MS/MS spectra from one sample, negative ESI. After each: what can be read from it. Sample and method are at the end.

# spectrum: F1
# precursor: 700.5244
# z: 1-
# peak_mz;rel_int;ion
255.2310;10;C16H31O2-
281.2466;100;C18H33O2-
418.2709;4;
436.2794;10;C21H43NO6P-
700.5223;26;C39H75NO7P- (precursor)
Annotation: Composition C39H75NO7P-; not identified further. RT = 11.1 min CE 25.

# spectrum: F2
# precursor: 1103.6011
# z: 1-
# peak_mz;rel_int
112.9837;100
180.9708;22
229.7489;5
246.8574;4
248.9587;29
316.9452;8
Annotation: Unassigned. RT = 12.5 min CE 25.

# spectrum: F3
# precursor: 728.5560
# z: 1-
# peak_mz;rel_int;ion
226.7564;5;
281.2107;4;C17H29O3-
281.2464;100;C18H33O2-
464.3090;7;
728.5578;24;C41H79NO7P- (precursor)
Annotation: C41H79NO7P-; most likely C41H80NO7P as [M-H]-. No structure assigned. Class: Glycerophospholipids. RT = 12.3 min CE 25.

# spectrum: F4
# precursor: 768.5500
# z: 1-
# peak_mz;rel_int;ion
78.9764;7;
100.9748;6;
107.1360;8;
283.2609;37;
305.2463;100;C20H33O2-
404.2983;8;
449.5334;8;
622.7573;7;
653.0249;7;
768.5494;20;C43H79NO8P- (precursor)
Annotation: C43H79NO8P-; most likely C43H80NO8P as [M-H]-. No structure assigned. RT = 11.5 min CE 25.

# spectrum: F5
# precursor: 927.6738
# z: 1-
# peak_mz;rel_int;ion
112.9838;100;C2H2NaO4-
799.6644;18;C46H92N2O6P-
Annotation: Composition C49H97N2NaO10P-; not identified further. This ion alone may not settle the call. RT = 13.5 min CE 25.

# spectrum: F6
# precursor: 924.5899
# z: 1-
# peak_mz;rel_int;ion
112.9838;100;C2H2NaO4-
856.5205;6;
Annotation: Composition C48H88NNaO12P-; not identified further. This ion alone may not settle the call. RT = 10.7 min CE 25.

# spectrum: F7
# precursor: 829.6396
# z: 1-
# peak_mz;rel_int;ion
168.0413;13;C4H11NO4P-
769.6182;100;C44H86N2O6P- (loss of C2H4O2)
Annotation: Level 3: SM 40:2;O2 | C45H89N2O6P | [M+HCOO]-. RT = 11.3 min CE 25.

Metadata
Organism or sample type: Mus musculus
Instrument: Thermo Q Exactive Plus Orbitrap
Run details: material: liver; time: 16 weeks; method: negative mode, reversed phase C18; treatment: high-fat diet; genotype: wild type; chromatography: Reversed phase; ACQUITY UPLC CSH C18 (100 x 2.1mm,1.7um)
Title: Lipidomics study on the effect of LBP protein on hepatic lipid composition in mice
